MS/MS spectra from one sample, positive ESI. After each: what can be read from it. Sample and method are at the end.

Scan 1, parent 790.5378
649.5211: 1.000 <C43H69O4+> / 605.5521: 0.130 <C39H73O4+> / 339.2903: 0.108 <C21H39O3+> / 265.2535: 0.147 <C18H33O+> / 184.0739: 0.097 <C5H15NO4P+> / 135.1173: 0.103 <C10H15+> /
121.1015: 0.108 <C9H13+> / 95.0858: 0.158 <C7H11+> / 93.0702: 0.092 <C7H9+> / 91.0545: 0.102 <C7H7+>
What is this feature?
Ion formula C45H77NO8P+; adduct and structure open. Likely class: Glycerophospholipids. Retention time: 19.0 min.

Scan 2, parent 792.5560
651.5370: 0.872 <C43H71O4+> / 339.2903: 0.061 <C21H39O3+> / 265.2538: 0.101 <C18H33O+> / 185.0778: 0.086 / 184.0740: 1.000 <C5H15NO4P+> / 131.0859: 0.064 <C10H11+> /
121.1016: 0.073 <C9H13+> / 109.1014: 0.075 <C8H13+> / 95.0858: 0.124 <C7H11+> / 93.0702: 0.071 <C7H9+>
What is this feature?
Ion formula C45H79NO8P+; adduct and structure open. Likely class: Glycerophospholipids. Retention time: 19.5 min.

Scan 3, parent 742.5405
683.5212: 0.102 / 682.5236: 0.220 / 681.6265: 0.030 / 601.5232: 1.000 / 184.0409: 0.183 <C11H6NO2+>
Identity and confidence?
phosphatidylethanolamine; PE 36:3; C41H76NO8P; [M+H]+. Only the total of carbons and double bonds is known. Retention time: 20.0 min.

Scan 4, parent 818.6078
758.6639: 0.046 / 677.6306: 0.224 / 633.7283: 0.042 / 552.4092: 0.170 / 506.5695: 0.040 / 184.0728: 1.000 <C9H12O4+•>
Best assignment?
[M+H]+ of PC O-40:7, C48H84NO7P (rule-based lipid annotation). Retention time: 20.0 min.

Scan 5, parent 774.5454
390.2789: 0.061 <C20H41NO4P+> / 385.2755: 0.322 <C25H37O3+> / 292.3015: 0.066 <C20H38N+> / 186.0787: 0.060 / 185.0778: 0.176 / 184.0742: 1.000 <C5H15NO4P+> /
93.0703: 0.039
Best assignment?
Ion formula C45H77NO7P+; adduct and structure open. Likely class: Glycerophospholipids. Retention time: 20.1 min.

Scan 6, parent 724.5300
364.2627: 0.335 <C18H39NO4P+> / 361.2753: 1.000 <C23H37O3+> / 269.2275: 0.089 <C20H29+> / 266.2856: 0.247 <C18H36N+> / 203.1802: 0.174 <C15H23+> / 129.0552: 0.100 <C6H9O3+> /
121.1018: 0.095 <C9H13+> / 119.0860: 0.120 <C9H11+> / 95.0859: 0.092 <C7H11+> / 91.0546: 0.081 <C7H7+>
Which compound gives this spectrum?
Ion formula C41H75NO7P+; adduct and structure open. Likely class: Glycerophospholipids. Retention time: 20.4 min.

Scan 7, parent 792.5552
651.5374: 1.000 <C43H71O4+> / 341.3062: 0.111 <C21H41O3+> / 184.0741: 0.080 <C5H15NO4P+> / 131.0861: 0.089 <C10H11+> / 119.0860: 0.084 <C9H11+> / 109.1016: 0.094 <C8H13+> /
105.0703: 0.066 <C8H9+> / 95.0859: 0.135 <C7H11+> / 93.0702: 0.082 <C7H9+> / 91.0546: 0.096 <C7H7+>
What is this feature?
Ion formula C45H79NO8P+; adduct and structure open. Likely class: Glycerophospholipids. Retention time: 20.7 min.

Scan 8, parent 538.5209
530.0136: 0.040 / 511.9869: 0.042 / 432.2249: 0.038 / 416.3356: 0.042 / 303.7444: 0.043 / 282.2813: 0.217 /
264.2693: 1.000 <C18H34N+> / 252.2691: 0.151 <C17H34N+> / 184.7745: 0.045 / 156.0107: 0.041
What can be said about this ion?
Fragments are those of a ceramide. Mass fits Cer 18:1;O2/16:0, C34H67NO3, as [M+H]+. Retention time: 20.9 min.

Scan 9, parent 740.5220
740.5242: 0.037 <precursor> / 697.4807: 0.167 <C37H71NaO8P+ (loss of C2H5N)> / 599.5035: 0.784 <C37H68NaO4+> / 577.5215: 0.862 <C37H69O4+> / 441.2394: 0.077 <C21H39NaO6P+> / 415.2236: 0.038 /
265.2538: 0.035 / 164.0090: 1.000 <C2H8NNaO4P+> / 145.9984: 0.054 <C2H6NNaO3P+> / 120.9666: 0.572
Which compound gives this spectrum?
C39H76NNaO8P+; most likely C39H76NO8P as [M+Na]+. No structure assigned. Likely class: Glycerophospholipids. Retention time: 21.0 min.

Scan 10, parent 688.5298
378.2782: 0.035 / 364.2620: 0.130 <C18H39NO4P+> / 350.2465: 0.031 / 339.2903: 0.248 <C21H39O3+> / 325.2749: 1.000 <C20H37O3+> / 311.2592: 0.288 <C19H35O3+> /
266.2852: 0.087 <C18H36N+> / 135.1174: 0.032 / 121.1016: 0.034 / 95.0857: 0.032
Annotation?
C38H75NO7P+; most likely C38H74NO7P as [M+H]+. No structure assigned. Likely class: Glycerophospholipids. Retention time: 21.1 min.

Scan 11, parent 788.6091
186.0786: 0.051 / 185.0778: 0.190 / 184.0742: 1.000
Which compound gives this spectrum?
Unknown. Retention time: 21.2 min.

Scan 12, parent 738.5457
378.2782: 0.349 <C19H41NO4P+> / 361.2753: 1.000 <C23H37O3+> / 280.3012: 0.274 <C19H38N+> / 203.1803: 0.220 <C15H23+> / 129.0553: 0.127 <C6H9O3+> / 121.1017: 0.104 <C9H13+> /
119.0860: 0.157 <C9H11+> / 95.0859: 0.130 <C7H11+> / 93.0703: 0.108 <C7H9+> / 91.0546: 0.110 <C7H7+>
Annotation?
Ion formula C42H77NO7P+; adduct and structure open. Likely class: Glycerophospholipids. Retention time: 21.2 min.

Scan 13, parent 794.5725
653.5523: 0.548 <C43H73O4+> / 356.2955: 0.036 / 341.3055: 0.032 / 267.2691: 0.032 / 264.2696: 0.106 <C18H34N+> / 184.0739: 1.000 <C5H15NO4P+> /
109.1015: 0.046 <C8H13+> / 97.1015: 0.033 / 95.0858: 0.070 <C7H11+> / 91.0545: 0.039
Best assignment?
Ion formula C45H81NO8P+; adduct and structure open. Likely class: Glycerophospholipids. Retention time: 21.4 min.

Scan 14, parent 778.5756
415.3220: 1.000 <C27H43O3+> / 389.3061: 0.179 <C25H41O3+> / 364.2623: 0.169 <C18H39NO4P+> / 266.2852: 0.113 <C18H36N+> / 133.1017: 0.048 <C10H13+> / 121.1015: 0.062 <C9H13+> /
119.0859: 0.048 <C9H11+> / 107.0859: 0.047 <C8H11+> / 95.0858: 0.086 <C7H11+> / 93.0702: 0.068 <C7H9+>
Which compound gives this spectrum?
Ion formula C45H81NO7P+; adduct and structure open. Likely class: Glycerophospholipids. Retention time: 21.7 min.

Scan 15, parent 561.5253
561.5256: 0.383 <precursor> / 279.2691: 1.000 <C19H35O+> / 135.1172: 0.231 <C10H15+> / 121.1015: 0.297 <C9H13+> / 109.1014: 0.265 <C8H13+> / 107.0859: 0.177 <C8H11+> /
97.1014: 0.258 <C7H13+> / 97.0650: 0.257 <C6H9O+> / 95.0857: 0.425 <C7H11+> / 93.0701: 0.170 <C7H9+>
Annotation?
Ion formula probably C37H69O3+. Retention time: 21.9 min.

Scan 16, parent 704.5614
563.5418: 1.000 <C37H71O3+> / 341.2970: 0.254 / 340.2936: 0.377 / 339.2903: 0.247 <C21H39O3+> / 312.2621: 0.112 / 308.2962: 0.105 <C20H38NO+> /
184.0739: 0.171 <C5H15NO4P+> / 111.1172: 0.083 <C8H15+> / 97.1015: 0.140 <C7H13+> / 95.0859: 0.076 <C7H11+>
Which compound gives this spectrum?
Ion formula C39H79NO7P+; adduct and structure open. Likely class: Glycerophospholipids. Retention time: 22.1 min.

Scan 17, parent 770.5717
629.5533: 0.885 <C41H73O4+> / 341.3065: 1.000 <C21H41O3+> / 332.2962: 0.112 <C22H38NO+> / 205.1961: 0.141 <C15H25+> / 184.0742: 0.522 <C5H15NO4P+> / 121.1017: 0.120 <C9H13+> /
109.1017: 0.121 <C8H13+> / 107.0860: 0.101 <C8H11+> / 95.0860: 0.181 <C7H11+> / 93.0703: 0.118 <C7H9+>
Annotation?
Ion formula C43H81NO8P+; adduct and structure open. Likely class: Glycerophospholipids. Retention time: 22.2 min.

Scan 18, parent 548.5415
282.2804: 0.206 <C18H36NO+> / 264.2697: 1.000 <C18H34N+> / 252.2698: 0.129 <C17H34N+>
Identity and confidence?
[M+H-H2O]+ of Cer 18:1;O2/18:0, C36H71NO3 (rule-based lipid annotation). Retention time: 22.5 min.

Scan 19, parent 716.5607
378.2782: 0.138 <C19H41NO4P+> / 367.3220: 0.049 <C23H43O3+> / 364.2626: 0.039 / 353.3064: 0.294 <C22H41O3+> / 339.2907: 1.000 <C21H39O3+> / 325.2751: 0.194 <C20H37O3+> /
280.3011: 0.077 <C19H38N+> / 97.1015: 0.032 / 95.0859: 0.034
Which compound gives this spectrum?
C40H79NO7P+; most likely C40H78NO7P as [M+H]+. No structure assigned. Likely class: Glycerophospholipids. Retention time: 22.6 min.

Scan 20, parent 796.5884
796.5790: 0.046 <precursor> / 655.5683: 0.151 <C43H75O4+> / 632.5729: 0.031 / 369.3380: 0.135 <C23H45O3+> / 184.0742: 1.000 <C5H15NO4P+> / 164.0091: 0.046
Annotation?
Ion formula C45H83NO8P+; adduct and structure open. Likely class: Glycerophospholipids. Retention time: 22.6 min.

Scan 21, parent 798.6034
739.5299: 0.076 <C42H76O8P+ (loss of C3H9N)> / 657.5847: 0.934 <C43H77O4+> / 615.5347: 0.207 / 593.5532: 0.198 <C38H73O4+> / 265.2537: 0.068 <C18H33O+> / 184.0742: 1.000 <C5H15NO4P+> /
146.9825: 0.480 / 121.1017: 0.070 <C9H13+> / 109.1016: 0.093 <C8H13+> / 95.0859: 0.131 <C7H11+>
Identity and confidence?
Ion formula C45H85NO8P+; adduct and structure open. Likely class: Glycerophospholipids. Retention time: 22.8 min.

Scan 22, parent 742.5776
742.5843: 0.042 <precursor> / 393.3378: 0.058 <C25H45O3+> / 379.3220: 1.000 <C24H43O3+> / 365.3060: 0.169 <C23H41O3+> / 364.2621: 0.145 <C18H39NO4P+> / 353.3070: 0.043 <C22H41O3+> /
339.2904: 0.076 <C21H39O3+> / 266.2853: 0.106 <C18H36N+> / 109.1016: 0.055 <C8H13+> / 95.0859: 0.080 <C7H11+>
Annotation?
C42H81NO7P+; most likely C42H80NO7P as [M+H]+. No structure assigned. Likely class: Glycerophospholipids. Retention time: 22.8 min.

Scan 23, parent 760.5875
619.5678: 1.000 <C40H75O4+> / 505.0971: 0.345 / 504.1418: 0.150 / 503.0760: 0.145 / 431.0802: 0.186 / 429.0458: 0.135 /
283.0205: 0.203 / 282.0231: 0.153 / 281.0080: 0.359 / 184.0338: 0.261
Annotation?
Lipid: PE 37:1 (C42H82NO8P, [M+H]+). Retention time: 22.9 min.

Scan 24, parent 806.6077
415.3222: 1.000 <C27H43O3+> / 392.2939: 0.179 <C20H43NO4P+> / 294.3167: 0.121 <C20H40N+> / 133.1017: 0.038 / 121.1017: 0.055 <C9H13+> / 119.0860: 0.040 <C9H11+> /
107.0859: 0.048 <C8H11+> / 95.0858: 0.071 <C7H11+> / 93.0702: 0.054 <C7H9+> / 91.0545: 0.040 <C7H7+>
Annotation?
Ion formula C47H85NO7P+; adduct and structure open. Likely class: Glycerophospholipids. Retention time: 23.0 min.

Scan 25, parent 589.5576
589.5589: 0.413 <precursor> / 307.3008: 0.627 <C21H39O+> / 279.2694: 1.000 <C19H35O+> / 135.1174: 0.455 <C10H15+> / 121.1017: 0.574 <C9H13+> / 109.1016: 0.493 <C8H13+> /
97.1015: 0.507 <C7H13+> / 97.0652: 0.457 <C6H9O+> / 95.0859: 0.822 <C7H11+> / 93.0702: 0.341 <C7H9+>
Best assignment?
Ion formula C39H73O3+; adduct and structure open. Retention time: 23.1 min.

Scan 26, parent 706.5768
565.5573: 1.000 <C37H73O3+> / 315.2816: 0.086 / 314.2779: 0.165 / 313.2749: 0.079 <C19H37O3+> / 297.2798: 0.046 <C19H37O2+> / 282.2809: 0.151 <C18H36NO+> /
239.2383: 0.090 <C16H31O+> / 184.0738: 0.643 <C5H15NO4P+> / 113.1328: 0.046 <C8H17+> / 99.1173: 0.060 <C7H15+>
Which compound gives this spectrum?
Ion formula C39H81NO7P+; adduct and structure open. Likely class: Glycerophospholipids. Retention time: 23.2 min.

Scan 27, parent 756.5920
393.3377: 0.554 <C25H45O3+> / 392.2937: 0.146 <C20H43NO4P+> / 367.3220: 0.134 <C23H43O3+> / 365.3063: 1.000 <C23H41O3+> / 364.2626: 0.083 <C18H39NO4P+> / 337.2749: 0.218 <C21H37O3+> /
294.3164: 0.093 <C20H40N+> / 266.2849: 0.046 <C18H36N+> / 97.1015: 0.049 <C7H13+> / 95.0859: 0.074 <C7H11+>
Annotation?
Ion formula C43H83NO7P+; adduct and structure open. Likely class: Glycerophospholipids. Retention time: 23.4 min.

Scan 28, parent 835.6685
835.6694: 0.031 <precursor> / 776.5959: 0.353 <C44H84NNaO6P+ (loss of C3H9N)> / 652.6031: 1.000 / 146.9824: 0.131 <C2H5NaO4P+>
Which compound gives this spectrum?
Lipid SM 42:2;O2 (C47H93N2O6P, [M+Na]+); chains and positions are not fixed. Retention time: 23.5 min.

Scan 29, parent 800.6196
659.6010: 1.000 <C43H79O4+> / 321.3168: 0.105 <C22H41O+> / 308.2963: 0.049 <C20H38NO+> / 265.2540: 0.088 <C18H33O+> / 184.0743: 0.342 <C5H15NO4P+> / 135.1176: 0.048 <C10H15+> /
121.1019: 0.045 <C9H13+> / 109.1017: 0.065 <C8H13+> / 97.1017: 0.067 <C7H13+> / 95.0860: 0.090 <C7H11+>
What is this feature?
Ion formula C45H87NO8P+; adduct and structure open. Likely class: Glycerophospholipids. Retention time: 23.5 min.

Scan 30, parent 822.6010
822.6087: 0.069 <precursor> / 779.5593: 0.191 <C43H81NaO8P+ (loss of C2H5N)> / 699.5919: 0.042 <C43H80NaO5+> / 681.5822: 0.891 / 659.6003: 0.797 <C43H79O4+> / 441.2394: 0.079 <C21H39NaO6P+> /
184.0741: 0.103 / 164.0091: 1.000 <C2H8NNaO4P+> / 145.9985: 0.048 <C2H6NNaO3P+> / 120.9666: 0.528
Identity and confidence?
Ion formula C45H86NNaO8P+; adduct and structure open. Likely class: Glycerophospholipids. Retention time: 23.6 min.

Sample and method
Organism or sample type: Homo sapiens
Mass spectrometer: LTQ Orbitrap Velos
Preparation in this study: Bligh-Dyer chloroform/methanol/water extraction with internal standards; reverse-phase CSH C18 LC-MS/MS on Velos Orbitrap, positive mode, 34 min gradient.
Sample: strain: HEK293T; material: cells; time: 48 h; treatment: viral protein orf6 plasmid
Title: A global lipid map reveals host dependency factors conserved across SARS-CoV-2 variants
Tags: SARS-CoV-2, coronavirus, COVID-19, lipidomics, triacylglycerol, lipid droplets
